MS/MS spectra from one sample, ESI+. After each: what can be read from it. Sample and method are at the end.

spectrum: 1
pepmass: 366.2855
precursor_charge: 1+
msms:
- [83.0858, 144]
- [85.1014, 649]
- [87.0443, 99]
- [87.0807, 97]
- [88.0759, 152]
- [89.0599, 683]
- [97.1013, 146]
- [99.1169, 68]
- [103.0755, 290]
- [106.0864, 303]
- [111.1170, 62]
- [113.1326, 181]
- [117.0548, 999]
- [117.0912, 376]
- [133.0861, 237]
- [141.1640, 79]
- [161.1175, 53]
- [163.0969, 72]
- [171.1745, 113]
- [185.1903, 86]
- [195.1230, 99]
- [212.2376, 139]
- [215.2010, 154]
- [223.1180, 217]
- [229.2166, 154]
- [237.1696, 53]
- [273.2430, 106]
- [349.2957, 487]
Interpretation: The ion is C18H40NO6+. Likely class: Carboxylic acids and derivatives. Confidence 1.00. Retention 10.6 min.
Fragment ions: 273.2430 C16H33O3+ (C2H7NO3 lost); 237.1696 C11H25O5+; 229.2166 C14H29O2+; 223.1180 C9H19O6+; 215.2010 C13H27O2+; 212.2376 C14H30N+; 195.1230 C8H19O5+; 185.1903 C12H25O+; 171.1745 C11H23O+; 163.0969 C7H15O4+; 161.1175 C8H17O3+; 141.1640 C10H21+; 117.0912 C6H13O2+; 117.0548 C5H9O3+; 113.1326 C8H17+; 111.1170 C8H15+; 103.0755 C5H11O2+; 99.1169 C7H15+; 97.1013 C7H13+; 89.0599 C4H9O2+; 87.0807 C5H11O+; 87.0443 C4H7O2+; 85.1014 C6H13+; 83.0858 C6H11+

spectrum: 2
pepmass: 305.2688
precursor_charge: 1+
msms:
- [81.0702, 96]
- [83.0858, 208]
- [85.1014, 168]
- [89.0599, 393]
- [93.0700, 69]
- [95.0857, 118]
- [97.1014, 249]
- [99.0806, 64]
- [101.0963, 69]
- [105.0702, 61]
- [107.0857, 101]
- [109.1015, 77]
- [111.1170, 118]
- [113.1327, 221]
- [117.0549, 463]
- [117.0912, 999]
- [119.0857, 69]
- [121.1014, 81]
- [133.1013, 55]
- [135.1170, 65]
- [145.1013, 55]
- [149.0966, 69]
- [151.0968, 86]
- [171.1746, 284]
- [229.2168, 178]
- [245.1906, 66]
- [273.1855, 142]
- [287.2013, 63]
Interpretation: Likely formula C17H36O4 ([M+H]+, ion C17H37O4+). Confidence 0.97. Retention 10.6 min.
Fragment ions: 229.2168 C14H29O2+ (C3H8O2 lost); 171.1746 C11H23O+; 151.0968 C6H15O4+; 135.1170 C10H15+; 121.1014 C9H13+; 119.0857 C9H11+; 117.0912 C6H13O2+; 117.0549 C5H9O3+; 113.1327 C8H17+; 111.1170 C8H15+; 109.1015 C8H13+; 107.0857 C8H11+; 105.0702 C8H9+; 101.0963 C6H13O+; 99.0806 C6H11O+; 97.1014 C7H13+; 95.0857 C7H11+; 93.0700 C7H9+; 85.1014 C6H13+; 83.0858 C6H11+; 81.0702 C6H9+

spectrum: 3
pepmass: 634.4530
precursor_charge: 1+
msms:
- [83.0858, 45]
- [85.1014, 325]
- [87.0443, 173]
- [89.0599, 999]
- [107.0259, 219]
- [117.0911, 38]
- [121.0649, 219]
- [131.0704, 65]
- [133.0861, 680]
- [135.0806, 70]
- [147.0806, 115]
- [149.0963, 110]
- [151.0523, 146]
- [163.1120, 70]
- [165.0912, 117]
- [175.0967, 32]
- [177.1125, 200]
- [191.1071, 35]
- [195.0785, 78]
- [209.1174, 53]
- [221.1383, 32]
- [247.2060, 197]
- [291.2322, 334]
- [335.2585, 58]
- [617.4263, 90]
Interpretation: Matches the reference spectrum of Nonoxynol-9. Formula C33H60O10, ion [M+NH4]+, structure O(CCOCCOCCOCCO)CCOCCOCCOCCOCCOc1ccc(CCCCCCCCC)cc1. Compound class: Benzenoids > Phenol ethers. Retention 10.7 min.
Fragment ions: 617.4263 C33H61O10+ (NH3 lost); 335.2585 C21H35O3+ from *CCOCCOCCOc1ccc(CCCCCCCCC)cc1; 291.2322 C19H31O2+ from *CCOCCOc1ccc(CCCCCCCCC)cc1; 247.2060 C17H27O+ from *CCOc1ccc(CCCCCCCCC)cc1; 221.1383 C10H21O5+ from *CCOCCOCCOCCOCCO; 209.1174 C12H17O3+; 191.1071 C12H15O2+; 177.1125 C8H17O4+ from *CCOCCOCCOCCO; 175.0967 C8H15O4+; 165.0912 C10H13O2+; 163.1120 C11H15O+; 149.0963 C10H13O+; 147.0806 C10H11O+; 135.0806 C9H11O+; 131.0704 C6H11O3+; 121.0649 C8H9O+; 89.0599 C4H9O2+ from *CCOCCO; 87.0443 C4H7O2+; 85.1014 C6H13+ from *CCCCCC

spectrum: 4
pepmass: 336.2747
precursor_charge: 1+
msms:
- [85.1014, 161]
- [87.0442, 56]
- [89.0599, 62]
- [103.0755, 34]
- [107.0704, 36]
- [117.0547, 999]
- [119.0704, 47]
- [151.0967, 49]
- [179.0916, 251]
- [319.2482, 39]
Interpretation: Likely formula C17H34O5 ([M+NH4]+, ion C17H38NO5+). Confidence 0.98. Retention 10.7 min.
Fragment ions: 179.0916 C7H15O5+; 151.0967 C6H15O4+; 119.0704 C5H11O3+; 117.0547 C5H9O3+; 87.0442 C4H7O2+; 85.1014 C6H13+
Structure candidates for C17H34O5 [M+NH4]+, most likely first: methyl 2-[2-(2-decoxyethoxy)ethoxy]acetate, CCCCCCCCCCOCCOCCOCC(=O)OC, p=22%; not listed, p=78%

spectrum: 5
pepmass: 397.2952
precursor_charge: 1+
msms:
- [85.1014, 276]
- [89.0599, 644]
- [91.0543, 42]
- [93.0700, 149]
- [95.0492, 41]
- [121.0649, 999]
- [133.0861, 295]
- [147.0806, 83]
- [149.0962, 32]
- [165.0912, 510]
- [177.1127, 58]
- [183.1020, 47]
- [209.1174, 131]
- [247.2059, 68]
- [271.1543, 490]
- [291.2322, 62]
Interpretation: The ion is C23H41O5+. Confidence 1.00. Retention 10.7 min.
Fragment ions: 291.2322 C19H31O2+; 271.1543 C14H23O5+; 247.2059 C17H27O+; 209.1174 C12H17O3+; 183.1020 C10H15O3+; 165.0912 C10H13O2+; 147.0806 C10H11O+; 121.0649 C8H9O+; 95.0492 C6H7O+; 93.0700 C7H9+; 91.0543 C7H7+; 85.1014 C6H13+

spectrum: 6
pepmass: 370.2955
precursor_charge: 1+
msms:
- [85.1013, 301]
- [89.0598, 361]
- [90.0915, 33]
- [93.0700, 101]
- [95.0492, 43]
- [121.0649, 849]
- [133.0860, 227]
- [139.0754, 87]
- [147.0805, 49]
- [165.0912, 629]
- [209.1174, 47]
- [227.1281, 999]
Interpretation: Likely formula C21H36O4 ([M+NH4]+, ion C21H40NO4+). Likely class: Phenol ethers. Confidence 0.99. Retention 10.7 min.
Fragment ions: 227.1281 C12H19O4+; 165.0912 C10H13O2+; 147.0805 C10H11O+; 139.0754 C8H11O2+; 121.0649 C8H9O+; 95.0492 C6H7O+; 93.0700 C7H9+; 85.1013 C6H13+
Structure candidates for C21H36O4 [M+NH4]+, most likely first: CCCCCCC(C)(C)c1ccc(OCCOCCOCCO)cc1, p=29%; not listed, p=71%

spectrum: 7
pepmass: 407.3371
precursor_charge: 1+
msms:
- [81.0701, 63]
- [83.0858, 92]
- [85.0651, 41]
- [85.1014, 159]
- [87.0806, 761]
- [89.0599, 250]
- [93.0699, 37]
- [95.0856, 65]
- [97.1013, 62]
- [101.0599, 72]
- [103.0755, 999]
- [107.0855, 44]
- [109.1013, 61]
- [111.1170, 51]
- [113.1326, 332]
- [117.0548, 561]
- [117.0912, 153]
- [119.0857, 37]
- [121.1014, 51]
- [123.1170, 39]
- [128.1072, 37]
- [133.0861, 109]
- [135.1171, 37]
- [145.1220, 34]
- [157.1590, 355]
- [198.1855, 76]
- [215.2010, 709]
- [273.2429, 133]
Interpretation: Likely formula C22H46O6 ([M+H]+, ion C22H47O6+). Likely class: Organooxygen compounds. Confidence 0.96. Retention 10.7 min.
Fragment ions: 273.2429 C16H33O3+; 215.2010 C13H27O2+; 157.1590 C10H21O+; 121.1014 C9H13+; 117.0912 C6H13O2+; 117.0548 C5H9O3+; 113.1326 C8H17+; 111.1170 C8H15+; 109.1013 C8H13+; 107.0855 C8H11+; 103.0755 C5H11O2+; 101.0599 C5H9O2+; 97.1013 C7H13+; 95.0856 C7H11+; 87.0806 C5H11O+; 85.1014 C6H13+; 85.0651 C5H9O+; 83.0858 C6H11+; 81.0701 C6H9+

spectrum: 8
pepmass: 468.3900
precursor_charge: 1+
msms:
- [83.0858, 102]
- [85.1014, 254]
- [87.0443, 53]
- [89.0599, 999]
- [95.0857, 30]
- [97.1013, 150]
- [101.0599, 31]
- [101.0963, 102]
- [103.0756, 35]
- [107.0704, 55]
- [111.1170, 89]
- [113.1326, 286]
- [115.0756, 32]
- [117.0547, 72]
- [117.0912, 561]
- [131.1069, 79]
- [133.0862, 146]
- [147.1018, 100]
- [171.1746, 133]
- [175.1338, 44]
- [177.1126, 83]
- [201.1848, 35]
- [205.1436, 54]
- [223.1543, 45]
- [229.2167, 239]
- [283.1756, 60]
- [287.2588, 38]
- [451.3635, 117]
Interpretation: Likely formula C24H50O7 ([M+NH4]+, ion C24H54NO7+). Likely class: Organooxygen compounds. Confidence 0.96. Retention 10.8 min.
Fragment ions: 451.3635 C24H51O7+ (NH3 lost); 283.1756 C12H27O7+; 229.2167 C14H29O2+; 223.1543 C10H23O5+; 205.1436 C10H21O4+; 175.1338 C9H19O3+; 171.1746 C11H23O+; 147.1018 C7H15O3+; 131.1069 C7H15O2+; 117.0912 C6H13O2+; 117.0547 C5H9O3+; 113.1326 C8H17+; 111.1170 C8H15+; 107.0704 C4H11O3+; 101.0963 C6H13O+; 97.1013 C7H13+; 87.0443 C4H7O2+; 85.1014 C6H13+; 83.0858 C6H11+
Structure candidates for C24H50O7 [M+NH4]+, most likely first: CCCCCCCCOCC(C)OCC(C)OCC(C)OCC(C)OCCOCCO (in silico), p=12%; Hexaethylene glycol monododecyl ether, CCCCCCCCCCCCOCCOCCOCCOCCOCCOCCO, p=4%; not listed, p=84%

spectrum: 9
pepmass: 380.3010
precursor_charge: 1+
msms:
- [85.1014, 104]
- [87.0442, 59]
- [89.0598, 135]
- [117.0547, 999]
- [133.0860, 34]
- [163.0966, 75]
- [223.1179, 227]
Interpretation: Likely formula C19H38O6 ([M+NH4]+, ion C19H42NO6+). Confidence 0.99. Retention 10.8 min.
Fragment ions: 223.1179 C9H19O6+; 163.0966 C7H15O4+; 117.0547 C5H9O3+; 89.0598 C4H9O2+; 87.0442 C4H7O2+; 85.1014 C6H13+
Structure candidates for C19H38O6 [M+NH4]+, most likely first: methyl 2-[2-[2-(2-decoxyethoxy)ethoxy]ethoxy]acetate, CCCCCCCCCCOCCOCCOCCOCC(=O)OC, p=46%; not listed, p=54%

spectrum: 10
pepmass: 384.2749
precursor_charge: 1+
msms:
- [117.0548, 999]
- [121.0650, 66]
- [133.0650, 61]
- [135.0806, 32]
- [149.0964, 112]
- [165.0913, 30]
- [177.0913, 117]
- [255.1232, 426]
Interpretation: The ion is C21H38NO5+. Likely class: Benzene and substituted derivatives. Confidence 1.00. Retention 10.8 min.
Fragment ions: 255.1232 C13H19O5+; 177.0913 C11H13O2+; 149.0964 C10H13O+; 133.0650 C9H9O+; 121.0650 C8H9O+; 117.0548 C5H9O3+

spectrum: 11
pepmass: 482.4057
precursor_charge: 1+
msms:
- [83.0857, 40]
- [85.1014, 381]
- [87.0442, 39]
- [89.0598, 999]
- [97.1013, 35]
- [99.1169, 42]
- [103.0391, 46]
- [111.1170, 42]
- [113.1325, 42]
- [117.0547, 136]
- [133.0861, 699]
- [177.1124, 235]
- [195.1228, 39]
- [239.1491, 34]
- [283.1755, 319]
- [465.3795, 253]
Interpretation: Likely formula C25H52O7 ([M+NH4]+, ion C25H56NO7+). Likely class: Organooxygen compounds. Confidence 0.99. Retention 10.8 min.
Fragment ions: 465.3795 C25H53O7+ (NH3 lost); 283.1755 C12H27O7+; 117.0547 C5H9O3+; 113.1325 C8H17+; 111.1170 C8H15+; 103.0391 C4H7O3+; 99.1169 C7H15+; 85.1014 C6H13+
Structure candidates for C25H52O7 [M+NH4]+, most likely first: CCCCCCCCCCCCCOCCOCCOCCOCCOCCOCCO, p=30%; CC(C)CCCCCCCCCCOCCOCCOCCOCCOCCOCCO, p=9%; not listed, p=61%

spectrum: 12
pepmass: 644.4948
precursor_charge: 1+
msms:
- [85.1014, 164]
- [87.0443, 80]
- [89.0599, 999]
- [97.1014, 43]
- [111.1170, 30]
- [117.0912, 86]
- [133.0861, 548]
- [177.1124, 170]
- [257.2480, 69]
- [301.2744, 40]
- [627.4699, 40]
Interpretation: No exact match. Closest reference: Polidocanol, CCCCCCCCCCCCOCCOCCOCCOCCOCCOCCOCCOCCOCCO ([M+NH4]+ 600.4681), shifted by +44.0262 (+C2H4O). That gives C32H66O11 ([M+NH4]+). The link is tentative. Retention 10.8 min.
Fragment ions: 627.4699 C32H67O11+ (NH3 lost); 301.2744 C18H37O3+; 257.2480 C16H33O2+; 177.1124 C8H17O4+; 117.0912 C6H13O2+; 111.1170 C8H15+; 97.1014 C7H13+; 89.0599 C4H9O2+; 87.0443 C4H7O2+; 85.1014 C6H13+

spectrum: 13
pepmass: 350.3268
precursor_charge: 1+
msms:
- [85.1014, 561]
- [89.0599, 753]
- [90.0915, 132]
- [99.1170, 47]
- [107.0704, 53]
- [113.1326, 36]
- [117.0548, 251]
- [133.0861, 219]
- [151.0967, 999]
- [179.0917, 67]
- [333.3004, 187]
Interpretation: Likely formula C19H40O4 ([M+NH4]+, ion C19H44NO4+). Likely class: Organooxygen compounds. Confidence 0.97. Retention 10.9 min.
Fragment ions: 333.3004 C19H41O4+ (NH3 lost); 151.0967 C6H15O4+; 117.0548 C5H9O3+; 107.0704 C4H11O3+; 99.1170 C7H15+; 85.1014 C6H13+
Structure candidates for C19H40O4 [M+NH4]+, most likely first: 2-[2-(2-tridecoxyethoxy)ethoxy]ethanol, CCCCCCCCCCCCCOCCOCCOCCO, p=48%; not listed, p=52%

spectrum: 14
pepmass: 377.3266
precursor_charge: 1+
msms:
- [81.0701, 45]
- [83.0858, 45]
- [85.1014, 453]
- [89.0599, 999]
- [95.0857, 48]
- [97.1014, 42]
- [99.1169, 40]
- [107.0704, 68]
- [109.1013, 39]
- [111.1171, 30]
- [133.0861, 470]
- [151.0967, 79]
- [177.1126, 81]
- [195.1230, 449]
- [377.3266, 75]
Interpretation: The ion is C21H45O5+. Likely class: Organooxygen compounds. Confidence 1.00. Retention 10.9 min.
Fragment ions: 377.3266 C21H45O5+ (precursor); 195.1230 C8H19O5+; 151.0967 C6H15O4+; 107.0704 C4H11O3+; 97.1014 C7H13+; 95.0857 C7H11+; 85.1014 C6H13+; 83.0858 C6H11+; 81.0701 C6H9+

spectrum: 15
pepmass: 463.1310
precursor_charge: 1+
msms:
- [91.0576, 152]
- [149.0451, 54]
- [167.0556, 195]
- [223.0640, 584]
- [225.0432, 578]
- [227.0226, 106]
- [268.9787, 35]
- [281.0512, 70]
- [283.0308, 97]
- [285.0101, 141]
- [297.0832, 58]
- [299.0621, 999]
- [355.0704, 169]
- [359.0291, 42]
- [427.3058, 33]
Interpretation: The ion is C23H22F3N2O3S+. Confidence 0.97. Retention 10.9 min.
Fragment ions: 355.0704 C19H10F3N2O2+; 299.0621 C16H13NO3S+•; 91.0576 C4H11S+

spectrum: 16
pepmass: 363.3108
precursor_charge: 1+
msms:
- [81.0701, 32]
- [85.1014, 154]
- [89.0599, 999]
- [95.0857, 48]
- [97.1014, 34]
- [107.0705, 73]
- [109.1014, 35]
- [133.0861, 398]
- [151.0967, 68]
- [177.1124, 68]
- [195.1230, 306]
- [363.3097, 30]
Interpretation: The ion is C20H43O5+. Likely class: Organooxygen compounds. Confidence 1.00. Retention 10.9 min.
Fragment ions: 363.3097 C20H43O5+ (precursor); 195.1230 C8H19O5+; 151.0967 C6H15O4+; 107.0705 C4H11O3+; 95.0857 C7H11+; 85.1014 C6H13+

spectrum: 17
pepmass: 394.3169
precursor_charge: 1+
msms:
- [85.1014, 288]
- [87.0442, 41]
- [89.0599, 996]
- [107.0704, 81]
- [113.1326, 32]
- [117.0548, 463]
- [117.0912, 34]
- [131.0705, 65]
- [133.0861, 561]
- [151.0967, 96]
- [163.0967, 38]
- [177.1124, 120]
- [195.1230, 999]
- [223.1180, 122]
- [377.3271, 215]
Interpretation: Likely formula C20H40O6 ([M+NH4]+, ion C20H44NO6+). Likely class: Carboxylic acids and derivatives. Confidence 0.96. Retention 11.0 min.
Fragment ions: 223.1180 C9H19O6+; 195.1230 C8H19O5+; 177.1124 C8H17O4+; 151.0967 C6H15O4+; 131.0705 C6H11O3+; 117.0548 C5H9O3+; 107.0704 C4H11O3+; 89.0599 C4H9O2+; 87.0442 C4H7O2+; 85.1014 C6H13+
Structure candidates for C20H40O6 [M+NH4]+, most likely first: CCCCCCCCCCCOCCOCCOCCOCC(=O)OC (in silico), p=12%; not listed, p=88%

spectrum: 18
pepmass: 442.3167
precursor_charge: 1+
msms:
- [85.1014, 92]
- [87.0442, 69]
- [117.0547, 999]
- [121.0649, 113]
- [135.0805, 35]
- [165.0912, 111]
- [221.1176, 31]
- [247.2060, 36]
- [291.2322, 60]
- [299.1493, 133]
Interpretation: The ion is C24H44NO6+. Likely class: Phenol ethers. Confidence 1.00. Retention 11.0 min.
Fragment ions: 299.1493 C15H23O6+; 291.2322 C19H31O2+; 165.0912 C10H13O2+; 121.0649 C8H9O+; 117.0547 C5H9O3+; 87.0442 C4H7O2+; 85.1014 C6H13+

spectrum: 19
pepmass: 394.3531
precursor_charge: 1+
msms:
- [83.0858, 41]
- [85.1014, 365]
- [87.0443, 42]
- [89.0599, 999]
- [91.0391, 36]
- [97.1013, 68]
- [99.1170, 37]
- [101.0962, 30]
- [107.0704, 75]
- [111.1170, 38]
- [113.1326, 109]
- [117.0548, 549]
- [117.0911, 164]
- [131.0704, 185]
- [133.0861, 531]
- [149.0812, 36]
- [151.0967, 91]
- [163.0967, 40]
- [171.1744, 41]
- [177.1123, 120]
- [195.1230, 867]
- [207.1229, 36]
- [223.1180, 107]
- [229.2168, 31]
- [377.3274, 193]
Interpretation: Likely formula C21H44O5 ([M+NH4]+, ion C21H48NO5+). Likely class: Organooxygen compounds. Confidence 0.95. Retention 11.0 min.
Fragment ions: 377.3274 C21H45O5+ (NH3 lost); 195.1230 C8H19O5+; 171.1744 C11H23O+; 151.0967 C6H15O4+; 131.0704 C6H11O3+; 117.0911 C6H13O2+; 117.0548 C5H9O3+; 113.1326 C8H17+; 107.0704 C4H11O3+; 97.1013 C7H13+; 87.0443 C4H7O2+; 85.1014 C6H13+; 83.0858 C6H11+
Structure candidates for C21H44O5 [M+NH4]+, most likely first: 2-[2-[2-(2-tridecoxyethoxy)ethoxy]ethoxy]ethanol, CCCCCCCCCCCCCOCCOCCOCCOCCO, p=39%; 2-[2-[2-[2-(11-methyldodecoxy)ethoxy]ethoxy]ethoxy]ethanol, CC(C)CCCCCCCCCCOCCOCCOCCOCCO, p=11%; CCCCCCCCCC(C)CCOCCOCCOCCOCCO (in silico), p=3%; not listed, p=47%

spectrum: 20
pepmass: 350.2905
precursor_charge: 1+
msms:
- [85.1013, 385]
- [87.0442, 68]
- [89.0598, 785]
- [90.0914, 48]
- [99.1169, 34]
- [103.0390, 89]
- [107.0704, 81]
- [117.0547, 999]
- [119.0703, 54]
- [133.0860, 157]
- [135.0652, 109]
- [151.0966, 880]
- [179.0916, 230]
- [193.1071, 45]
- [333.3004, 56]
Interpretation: Likely formula C18H36O5 ([M+NH4]+, ion C18H40NO5+). Likely class: Carboxylic acids and derivatives. Confidence 0.97. Retention 11.0 min.
Fragment ions: 193.1071 C8H17O5+; 179.0916 C7H15O5+; 151.0966 C6H15O4+; 135.0652 C5H11O4+; 119.0703 C5H11O3+; 117.0547 C5H9O3+; 107.0704 C4H11O3+; 103.0390 C4H7O3+; 87.0442 C4H7O2+; 85.1013 C6H13+
Structure candidates for C18H36O5 [M+NH4]+, most likely first: CCCCCCCCCCCOCCOCCOCC(=O)OC (in silico), p=8%; CCCCCCCCCCCOCCOCCOCCOC=O (in silico), p=4%; not listed, p=88%

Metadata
Source given for the study: environmental samples
Mass spectrometer: Q Exactive
Material: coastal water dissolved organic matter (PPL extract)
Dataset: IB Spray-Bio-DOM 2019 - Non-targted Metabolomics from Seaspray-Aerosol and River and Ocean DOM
